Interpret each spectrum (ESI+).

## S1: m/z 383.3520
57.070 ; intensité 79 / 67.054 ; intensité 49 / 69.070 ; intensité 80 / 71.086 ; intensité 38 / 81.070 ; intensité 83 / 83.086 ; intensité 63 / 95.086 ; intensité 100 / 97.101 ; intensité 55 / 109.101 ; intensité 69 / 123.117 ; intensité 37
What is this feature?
Ion formula C24H47O3+; adduct and structure open. Likely class: Fatty Acyls. Observed at 577 s.
Annotated peaks: 57.070 C4H9+ | 67.054 C5H7+ | 69.070 C5H9+ | 71.086 C5H11+ | 81.070 C6H9+ | 83.086 C6H11+ | 95.086 C7H11+ | 97.101 C7H13+ | 109.101 C8H13+ | 123.117 C9H15+

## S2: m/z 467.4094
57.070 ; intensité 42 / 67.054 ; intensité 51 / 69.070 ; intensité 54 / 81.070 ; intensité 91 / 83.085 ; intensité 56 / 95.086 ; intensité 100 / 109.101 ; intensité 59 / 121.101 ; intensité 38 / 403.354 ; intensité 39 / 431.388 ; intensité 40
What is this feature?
Level 3: related to MG 24:1, with +C2H2 (+26.0157 Da). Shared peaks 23, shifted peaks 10. Ion C29H55O4+, neutral C29H54O4. The scaffold is a hypothesis. Observed at 585 s.
Annotated peaks: 57.070 C4H9+ | 67.054 C5H7+ | 69.070 C5H9+ | 81.070 C6H9+ | 83.085 C6H11+ | 95.086 C7H11+ | 109.101 C8H13+

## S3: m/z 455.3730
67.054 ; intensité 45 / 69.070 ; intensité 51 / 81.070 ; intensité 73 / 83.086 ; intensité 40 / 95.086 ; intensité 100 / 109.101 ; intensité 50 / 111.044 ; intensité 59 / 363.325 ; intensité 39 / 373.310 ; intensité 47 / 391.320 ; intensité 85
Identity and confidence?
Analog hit: MG 24:1 | [M+H]+ | delta +13.9793 | +O -H2. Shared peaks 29, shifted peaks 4. Formula C27H50O5, [M+H]+. The formula is firmer than the structure. Observed at 585 s.
Annotated peaks: 67.054 C5H7+ | 69.070 C5H9+ | 81.070 C6H9+ | 83.086 C6H11+ | 95.086 C7H11+ | 109.101 C8H13+ | 111.044 C6H7O2+

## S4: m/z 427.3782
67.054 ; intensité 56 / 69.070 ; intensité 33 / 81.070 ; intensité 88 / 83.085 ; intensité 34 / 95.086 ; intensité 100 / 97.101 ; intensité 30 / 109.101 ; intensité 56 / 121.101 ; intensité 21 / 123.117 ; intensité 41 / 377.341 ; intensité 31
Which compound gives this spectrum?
Ion C26H51O4+, likely [M+H]+ of C26H50O4; structure open. Observed at 591 s.
Annotated peaks: 67.054 C5H7+ | 69.070 C5H9+ | 81.070 C6H9+ | 83.085 C6H11+ | 95.086 C7H11+ | 97.101 C7H13+ | 109.101 C8H13+ | 123.117 C9H15+ | 377.341 C25H45O2+
Ranked candidates for C26H50O4 [M+H]+: Hexacosanedioate, O=C(O)CCCCCCCCCCCCCCCCCCCCCCCCC(=O)O, p=0.46 | something else, p=0.54

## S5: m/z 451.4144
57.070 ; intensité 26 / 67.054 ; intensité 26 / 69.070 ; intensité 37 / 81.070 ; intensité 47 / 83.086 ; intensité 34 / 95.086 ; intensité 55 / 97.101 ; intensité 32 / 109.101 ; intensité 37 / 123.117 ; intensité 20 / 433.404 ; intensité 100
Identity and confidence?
Ion formula C29H55O3+; adduct and structure open. Observed at 608 s.
Annotated peaks: 57.070 C4H9+ | 67.054 C5H7+ | 69.070 C5H9+ | 81.070 C6H9+ | 83.086 C6H11+ | 95.086 C7H11+ | 97.101 C7H13+ | 109.101 C8H13+ | 123.117 C9H15+ | 433.404 C29H53O2+

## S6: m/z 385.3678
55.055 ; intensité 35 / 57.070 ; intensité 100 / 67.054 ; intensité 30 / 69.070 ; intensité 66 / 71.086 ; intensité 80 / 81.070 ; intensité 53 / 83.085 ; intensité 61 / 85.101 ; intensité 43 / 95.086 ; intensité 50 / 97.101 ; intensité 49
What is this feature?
Ion C24H49O3+, likely [M+H]+ of C24H48O3; structure open. Likely class: Fatty Acyls. Observed at 558 s.
Annotated peaks: 55.055 C4H7+ | 57.070 C4H9+ | 67.054 C5H7+ | 69.070 C5H9+ | 71.086 C5H11+ | 81.070 C6H9+ | 83.085 C6H11+ | 85.101 C6H13+ | 95.086 C7H11+ | 97.101 C7H13+

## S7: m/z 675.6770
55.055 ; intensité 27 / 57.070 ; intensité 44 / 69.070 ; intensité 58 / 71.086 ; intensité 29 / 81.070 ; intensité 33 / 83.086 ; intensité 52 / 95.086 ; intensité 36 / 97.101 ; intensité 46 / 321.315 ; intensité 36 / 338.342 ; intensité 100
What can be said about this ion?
Ion formula C44H87N2O2+; adduct and structure open. Likely class: Fatty Acyls. Observed at 576 s.
Annotated peaks: 55.055 C4H7+ | 57.070 C4H9+ | 69.070 C5H9+ | 71.086 C5H11+ | 81.070 C6H9+ | 83.086 C6H11+ | 95.086 C7H11+ | 97.101 C7H13+ | 321.315 C22H41O+ | 338.342 C22H44NO+

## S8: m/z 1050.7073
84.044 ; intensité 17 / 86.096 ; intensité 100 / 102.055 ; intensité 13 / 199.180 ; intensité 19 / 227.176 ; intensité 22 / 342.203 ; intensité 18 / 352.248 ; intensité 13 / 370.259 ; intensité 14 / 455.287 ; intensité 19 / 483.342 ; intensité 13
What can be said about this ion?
Ion C54H96N7O13+, likely [M+H]+ of C54H95N7O13; structure open. Likely class: Peptidomimetics. Observed at 552 s.
Annotated peaks: 84.044 C4H6NO+ | 86.096 C5H12N+ | 102.055 C4H8NO2+ | 199.180 C11H23N2O+ | 227.176 C12H23N2O2+
Ranked candidates for C54H95N7O13 [M+H]+: CC(C)CCCCCCCCCC1CC(=O)NC(CCC(=O)O)C(=O)NC(CC(C)C)C(=O)NC(CC(C)C)C(=O)NC(CC(C)C)C(=O)NC(CC(=O)O)C(=O)NC(CC(C)C)C(=O)NC(CC(C)C)C(=O)O1 (in silico), p=0.19 | [Ile4,7]Surfactin, CCCCCCCCCCCCC1CC(=O)NC(CCC(=O)O)C(=O)NC(CC(C)C)C(=O)NC(CC(C)C)C(=O)NC(C(C)CC)C(=O)NC(CC(=O)O)C(=O)NC(CC(C)C)C(=O)NC(C(C)CC)C(=O)O1, p=0.03 | something else, p=0.78

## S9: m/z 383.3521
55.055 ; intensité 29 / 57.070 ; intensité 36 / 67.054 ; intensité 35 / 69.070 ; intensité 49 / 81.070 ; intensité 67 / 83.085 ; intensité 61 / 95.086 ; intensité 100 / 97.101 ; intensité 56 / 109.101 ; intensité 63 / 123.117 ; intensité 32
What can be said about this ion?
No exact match. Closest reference: FA 22:1 ([M+H]+ 339.3258), shifted by +44.0262 (+C2H4O). (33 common, 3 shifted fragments) Formula C24H46O3, [M+H]+. Observed at 552 s.
Annotated peaks: 55.055 C4H7+ | 57.070 C4H9+ | 67.054 C5H7+ | 69.070 C5H9+ | 81.070 C6H9+ | 83.085 C6H11+ | 95.086 C7H11+ | 97.101 C7H13+ | 109.101 C8H13+ | 123.117 C9H15+

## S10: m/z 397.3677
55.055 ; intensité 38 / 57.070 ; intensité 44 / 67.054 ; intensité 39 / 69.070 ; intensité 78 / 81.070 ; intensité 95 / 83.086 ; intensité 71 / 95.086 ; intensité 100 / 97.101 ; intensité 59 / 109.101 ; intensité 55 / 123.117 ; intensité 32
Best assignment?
Ion formula C25H49O3+; adduct and structure open. Observed at 562 s.
Annotated peaks: 55.055 C4H7+ | 57.070 C4H9+ | 67.054 C5H7+ | 69.070 C5H9+ | 81.070 C6H9+ | 83.086 C6H11+ | 95.086 C7H11+ | 97.101 C7H13+ | 109.101 C8H13+ | 123.117 C9H15+

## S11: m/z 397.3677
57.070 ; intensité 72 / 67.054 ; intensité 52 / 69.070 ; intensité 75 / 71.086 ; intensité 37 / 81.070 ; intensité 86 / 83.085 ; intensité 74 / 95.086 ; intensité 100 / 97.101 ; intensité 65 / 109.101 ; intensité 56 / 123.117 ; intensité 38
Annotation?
Ion formula C25H49O3+; adduct and structure open. Observed at 594 s.
Annotated peaks: 57.070 C4H9+ | 67.054 C5H7+ | 69.070 C5H9+ | 71.086 C5H11+ | 81.070 C6H9+ | 83.085 C6H11+ | 95.086 C7H11+ | 97.101 C7H13+ | 109.101 C8H13+ | 123.117 C9H15+

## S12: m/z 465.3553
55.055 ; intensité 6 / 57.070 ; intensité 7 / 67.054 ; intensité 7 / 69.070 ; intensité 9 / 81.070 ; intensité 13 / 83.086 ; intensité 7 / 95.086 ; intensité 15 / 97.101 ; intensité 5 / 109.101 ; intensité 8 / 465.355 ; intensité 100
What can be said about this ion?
Ion formula C26H50NaO5+; adduct and structure open. This ion alone may not settle the call. Observed at 564 s.
Annotated peaks: 55.055 C4H7+ | 57.070 C4H9+ | 67.054 C5H7+ | 69.070 C5H9+ | 81.070 C6H9+ | 83.086 C6H11+ | 95.086 C7H11+ | 97.101 C7H13+ | 109.101 C8H13+ | 465.355 C26H50NaO5+ precursor

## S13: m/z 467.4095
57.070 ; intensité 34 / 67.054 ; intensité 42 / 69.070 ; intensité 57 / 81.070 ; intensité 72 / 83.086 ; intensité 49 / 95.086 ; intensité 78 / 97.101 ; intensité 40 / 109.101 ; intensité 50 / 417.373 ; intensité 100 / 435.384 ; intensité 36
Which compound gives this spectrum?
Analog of MG 24:1; mass difference +26.0157, +C2H2. 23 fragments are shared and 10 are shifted. Ion C29H55O4+, neutral C29H54O4. The link is tentative. Observed at 607 s.
Annotated peaks: 57.070 C4H9+ | 67.054 C5H7+ | 69.070 C5H9+ | 81.070 C6H9+ | 83.086 C6H11+ | 95.086 C7H11+ | 97.101 C7H13+ | 109.101 C8H13+

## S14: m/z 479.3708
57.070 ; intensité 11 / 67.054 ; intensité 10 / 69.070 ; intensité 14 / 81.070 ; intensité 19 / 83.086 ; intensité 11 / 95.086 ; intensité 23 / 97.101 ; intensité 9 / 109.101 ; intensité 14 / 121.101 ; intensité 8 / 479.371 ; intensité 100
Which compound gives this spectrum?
Ion formula C27H52NaO5+; adduct and structure open. This ion alone may not settle the call. Observed at 583 s.
Annotated peaks: 57.070 C4H9+ | 67.054 C5H7+ | 69.070 C5H9+ | 81.070 C6H9+ | 83.086 C6H11+ | 95.086 C7H11+ | 97.101 C7H13+ | 109.101 C8H13+ | 479.371 C27H52NaO5+ precursor

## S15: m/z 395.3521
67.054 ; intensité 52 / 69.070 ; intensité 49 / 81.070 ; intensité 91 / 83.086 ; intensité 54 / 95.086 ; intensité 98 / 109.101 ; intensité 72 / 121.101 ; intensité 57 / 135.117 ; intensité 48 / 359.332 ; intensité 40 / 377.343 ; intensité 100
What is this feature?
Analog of FA 22:1; mass difference +56.0262, +C3H4O. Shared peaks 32, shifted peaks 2. Ion C25H47O3+, neutral C25H46O3. The formula is firmer than the structure. Observed at 555 s.
Annotated peaks: 67.054 C5H7+ | 69.070 C5H9+ | 81.070 C6H9+ | 83.086 C6H11+ | 95.086 C7H11+ | 109.101 C8H13+ | 135.117 C10H15+ | 359.332 C25H43O+ | 377.343 C25H45O2+

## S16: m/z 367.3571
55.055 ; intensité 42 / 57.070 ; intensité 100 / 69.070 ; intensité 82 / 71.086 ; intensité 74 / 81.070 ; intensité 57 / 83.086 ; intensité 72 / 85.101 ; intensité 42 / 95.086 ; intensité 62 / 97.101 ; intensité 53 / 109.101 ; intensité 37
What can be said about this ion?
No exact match. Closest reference: FA 22:1 ([M+H]+ 339.3258), shifted by +28.0313 (+C2H4). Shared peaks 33, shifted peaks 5. Ion C24H47O2+, neutral C24H46O2. Probably C2H4 more (chain two carbons longer, or two methyls); the site is not known. Observed at 558 s.
Annotated peaks: 55.055 C4H7+ | 57.070 C4H9+ | 69.070 C5H9+ | 71.086 C5H11+ | 81.070 C6H9+ | 83.086 C6H11+ | 85.101 C6H13+ | 95.086 C7H11+ | 97.101 C7H13+ | 109.101 C8H13+

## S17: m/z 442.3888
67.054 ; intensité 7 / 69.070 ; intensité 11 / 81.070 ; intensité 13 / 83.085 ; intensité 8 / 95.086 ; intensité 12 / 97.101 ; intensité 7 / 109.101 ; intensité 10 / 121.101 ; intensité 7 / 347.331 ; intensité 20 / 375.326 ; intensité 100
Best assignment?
Ion formula C26H52NO4+; adduct and structure open. Observed at 569 s.
Annotated peaks: 67.054 C5H7+ | 69.070 C5H9+ | 81.070 C6H9+ | 83.085 C6H11+ | 95.086 C7H11+ | 97.101 C7H13+ | 109.101 C8H13+ | 347.331 C24H43O+ | 375.326 C25H43O2+

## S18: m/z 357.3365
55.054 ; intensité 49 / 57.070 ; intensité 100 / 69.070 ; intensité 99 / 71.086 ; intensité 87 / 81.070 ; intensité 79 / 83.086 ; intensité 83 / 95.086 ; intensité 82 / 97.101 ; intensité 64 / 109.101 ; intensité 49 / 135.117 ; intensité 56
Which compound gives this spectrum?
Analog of Methyl 12-hydroxyoctadecanoate (CCCCCCC(O)CCCCCCCCCCC(=O)OC); mass difference +42.0470, +C3H6. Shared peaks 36, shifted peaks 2. Ion C22H45O3+, neutral C22H44O3. Suggests C3H6 more (longer chain). Observed at 556 s.
Annotated peaks: 55.054 C4H7+ | 57.070 C4H9+ | 69.070 C5H9+ | 71.086 C5H11+ | 81.070 C6H9+ | 83.086 C6H11+ | 95.086 C7H11+ | 97.101 C7H13+ | 109.101 C8H13+ | 135.117 C10H15+

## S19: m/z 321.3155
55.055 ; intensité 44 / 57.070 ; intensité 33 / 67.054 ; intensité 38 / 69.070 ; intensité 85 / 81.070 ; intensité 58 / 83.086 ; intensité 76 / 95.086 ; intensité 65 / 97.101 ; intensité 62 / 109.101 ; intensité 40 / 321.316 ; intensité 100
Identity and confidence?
Ion formula C22H41O+; adduct and structure open. Likely class: Fatty Acyls. Observed at 574 s.
Annotated peaks: 55.055 C4H7+ | 57.070 C4H9+ | 67.054 C5H7+ | 69.070 C5H9+ | 81.070 C6H9+ | 83.086 C6H11+ | 95.086 C7H11+ | 97.101 C7H13+ | 109.101 C8H13+ | 321.316 C22H41O+ precursor

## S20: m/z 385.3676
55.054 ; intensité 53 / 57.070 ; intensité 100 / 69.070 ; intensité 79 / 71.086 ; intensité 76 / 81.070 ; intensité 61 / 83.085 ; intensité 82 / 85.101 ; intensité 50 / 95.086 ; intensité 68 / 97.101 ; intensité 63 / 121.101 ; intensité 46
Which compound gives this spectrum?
Ion C24H49O3+, likely [M+H]+ of C24H48O3; structure open. Likely class: Fatty Acyls. Observed at 598 s.
Annotated peaks: 55.054 C4H7+ | 57.070 C4H9+ | 69.070 C5H9+ | 71.086 C5H11+ | 81.070 C6H9+ | 83.085 C6H11+ | 85.101 C6H13+ | 95.086 C7H11+ | 97.101 C7H13+

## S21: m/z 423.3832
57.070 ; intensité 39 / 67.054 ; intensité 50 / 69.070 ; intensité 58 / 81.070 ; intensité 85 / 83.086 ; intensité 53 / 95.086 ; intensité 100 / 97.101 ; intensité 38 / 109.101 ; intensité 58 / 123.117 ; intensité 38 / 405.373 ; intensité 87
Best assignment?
Ion formula C27H51O3+; adduct and structure open. Likely class: Fatty Acyls. Observed at 579 s.
Annotated peaks: 57.070 C4H9+ | 67.054 C5H7+ | 69.070 C5H9+ | 81.070 C6H9+ | 83.086 C6H11+ | 95.086 C7H11+ | 97.101 C7H13+ | 109.101 C8H13+ | 123.117 C9H15+ | 405.373 C27H49O2+

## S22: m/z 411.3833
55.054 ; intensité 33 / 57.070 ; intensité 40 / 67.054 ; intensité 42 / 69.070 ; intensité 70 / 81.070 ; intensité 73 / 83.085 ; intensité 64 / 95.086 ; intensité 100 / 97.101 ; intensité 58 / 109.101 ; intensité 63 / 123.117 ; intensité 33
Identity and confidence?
Ion formula C26H51O3+; adduct and structure open. Observed at 580 s.
Annotated peaks: 55.054 C4H7+ | 57.070 C4H9+ | 67.054 C5H7+ | 69.070 C5H9+ | 81.070 C6H9+ | 83.085 C6H11+ | 95.086 C7H11+ | 97.101 C7H13+ | 109.101 C8H13+ | 123.117 C9H15+

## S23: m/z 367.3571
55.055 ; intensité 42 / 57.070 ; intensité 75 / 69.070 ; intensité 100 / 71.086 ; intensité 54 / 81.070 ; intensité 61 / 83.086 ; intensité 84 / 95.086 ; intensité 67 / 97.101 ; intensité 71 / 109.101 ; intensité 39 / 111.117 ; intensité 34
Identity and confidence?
Ion formula C24H47O2+; adduct and structure open. Likely class: Fatty Acyls. Observed at 596 s.
Annotated peaks: 55.055 C4H7+ | 57.070 C4H9+ | 69.070 C5H9+ | 71.086 C5H11+ | 81.070 C6H9+ | 83.086 C6H11+ | 95.086 C7H11+ | 97.101 C7H13+ | 109.101 C8H13+ | 111.117 C8H15+

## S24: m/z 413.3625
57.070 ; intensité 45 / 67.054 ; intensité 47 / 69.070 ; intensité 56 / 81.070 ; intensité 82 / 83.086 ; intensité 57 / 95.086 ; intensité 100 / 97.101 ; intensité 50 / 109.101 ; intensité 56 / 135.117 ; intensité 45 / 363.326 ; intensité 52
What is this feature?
Ion C25H49O4+, likely [M+H]+ of C25H48O4; structure open. Likely class: Fatty Acyls. Observed at 586 s.
Annotated peaks: 57.070 C4H9+ | 67.054 C5H7+ | 69.070 C5H9+ | 81.070 C6H9+ | 83.086 C6H11+ | 95.086 C7H11+ | 97.101 C7H13+ | 109.101 C8H13+ | 135.117 C10H15+ | 363.326 C24H43O2+
Ranked candidates for C25H48O4 [M+H]+: Pentacosanedioic acid, O=C(O)CCCCCCCCCCCCCCCCCCCCCCCC(=O)O, p=0.44 | 2,2,4-tri(propan-2-yl)hexadecanedioic acid, CC(C)C(CCCCCCCCCCCC(=O)O)CC(C(=O)O)(C(C)C)C(C)C, p=0.03 | something else, p=0.53

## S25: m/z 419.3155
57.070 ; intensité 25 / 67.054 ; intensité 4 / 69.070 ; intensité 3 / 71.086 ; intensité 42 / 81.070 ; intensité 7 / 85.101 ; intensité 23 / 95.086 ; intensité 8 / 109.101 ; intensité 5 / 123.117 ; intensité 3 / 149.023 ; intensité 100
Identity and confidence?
Level 4: C26H43O4+. Observed at 598 s.
Annotated peaks: 57.070 C4H9+ | 67.054 C5H7+ | 71.086 C5H11+ | 81.070 C6H9+ | 85.101 C6H13+ | 95.086 C7H11+ | 109.101 C8H13+ | 149.023 C8H5O3+

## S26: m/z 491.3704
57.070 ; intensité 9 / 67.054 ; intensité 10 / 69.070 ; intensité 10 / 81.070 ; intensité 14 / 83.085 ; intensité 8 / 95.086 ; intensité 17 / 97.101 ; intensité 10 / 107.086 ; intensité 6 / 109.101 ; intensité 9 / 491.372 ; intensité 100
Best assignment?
Ion formula C30H51O5+; adduct and structure open. Observed at 594 s.
Annotated peaks: 57.070 C4H9+ | 67.054 C5H7+ | 69.070 C5H9+ | 81.070 C6H9+ | 83.085 C6H11+ | 95.086 C7H11+ | 97.101 C7H13+ | 107.086 C8H11+ | 109.101 C8H13+ | 491.372 C30H51O5+ precursor

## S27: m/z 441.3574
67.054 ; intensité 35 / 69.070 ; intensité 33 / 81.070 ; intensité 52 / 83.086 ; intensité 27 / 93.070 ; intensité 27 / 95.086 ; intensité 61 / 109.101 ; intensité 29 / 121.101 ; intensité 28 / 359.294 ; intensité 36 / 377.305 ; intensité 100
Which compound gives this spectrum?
Ion C26H49O5+, likely [M+H]+ of C26H48O5; structure open. Observed at 555 s.
Annotated peaks: 67.054 C5H7+ | 69.070 C5H9+ | 81.070 C6H9+ | 83.086 C6H11+ | 93.070 C7H9+ | 95.086 C7H11+ | 109.101 C8H13+ | 359.294 C24H39O2+ | 377.305 C24H41O3+

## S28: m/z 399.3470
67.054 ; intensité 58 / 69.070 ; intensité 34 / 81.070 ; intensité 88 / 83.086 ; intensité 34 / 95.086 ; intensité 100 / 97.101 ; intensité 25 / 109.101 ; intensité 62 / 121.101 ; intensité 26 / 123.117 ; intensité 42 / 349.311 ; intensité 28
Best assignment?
Ion C24H47O4+, likely [M+H]+ of C24H46O4; structure open. Observed at 553 s.
Annotated peaks: 67.054 C5H7+ | 69.070 C5H9+ | 81.070 C6H9+ | 83.086 C6H11+ | 95.086 C7H11+ | 97.101 C7H13+ | 109.101 C8H13+ | 123.117 C9H15+ | 349.311 C23H41O2+
Ranked candidates for C24H46O4 [M+H]+: Dilauroyl peroxide, CCCCCCCCCCCC(=O)OOC(=O)CCCCCCCCCCC, p=0.07 | CCCCCCCCCCCCCCCCC(C)(O)CC1(C)OC(=O)CC1O, p=0.04 | something else, p=0.89

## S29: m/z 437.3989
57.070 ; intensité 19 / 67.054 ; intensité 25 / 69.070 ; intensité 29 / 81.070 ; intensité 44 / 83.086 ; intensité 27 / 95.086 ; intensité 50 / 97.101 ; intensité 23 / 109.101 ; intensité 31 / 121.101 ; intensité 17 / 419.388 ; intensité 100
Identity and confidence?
Ion formula C28H53O3+; adduct and structure open. Likely class: Fatty Acyls. Observed at 591 s.
Annotated peaks: 57.070 C4H9+ | 67.054 C5H7+ | 69.070 C5H9+ | 81.070 C6H9+ | 83.086 C6H11+ | 95.086 C7H11+ | 97.101 C7H13+ | 109.101 C8H13+ | 419.388 C28H51O2+

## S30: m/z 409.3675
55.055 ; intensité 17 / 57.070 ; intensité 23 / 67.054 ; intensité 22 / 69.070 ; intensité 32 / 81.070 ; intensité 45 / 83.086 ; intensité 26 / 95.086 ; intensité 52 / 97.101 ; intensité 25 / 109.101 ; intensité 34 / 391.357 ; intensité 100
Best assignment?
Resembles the [M+H]+ spectrum of FA 22:1 (m/z 339.3258); the precursor differs by +C4H6O. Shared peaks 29, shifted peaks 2. Ion C26H49O3+, neutral C26H48O3. The scaffold is a hypothesis. Observed at 557 s.
Annotated peaks: 55.055 C4H7+ | 57.070 C4H9+ | 67.054 C5H7+ | 69.070 C5H9+ | 81.070 C6H9+ | 83.086 C6H11+ | 95.086 C7H11+ | 97.101 C7H13+ | 109.101 C8H13+ | 391.357 C26H47O2+

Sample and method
Source given for the study: community of bacterial strains
Acquired on: Q Exactive Plus
Sample metadata: material: bacterial culture ethyl acetate extract; extract: ethyl acetate; method: Q Exactive Plus, C18, positive mode; medium: marine broth; setting: sponge inner cup
Data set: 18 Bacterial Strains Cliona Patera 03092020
Tags: bacteria, marine, cliona patera
Accession: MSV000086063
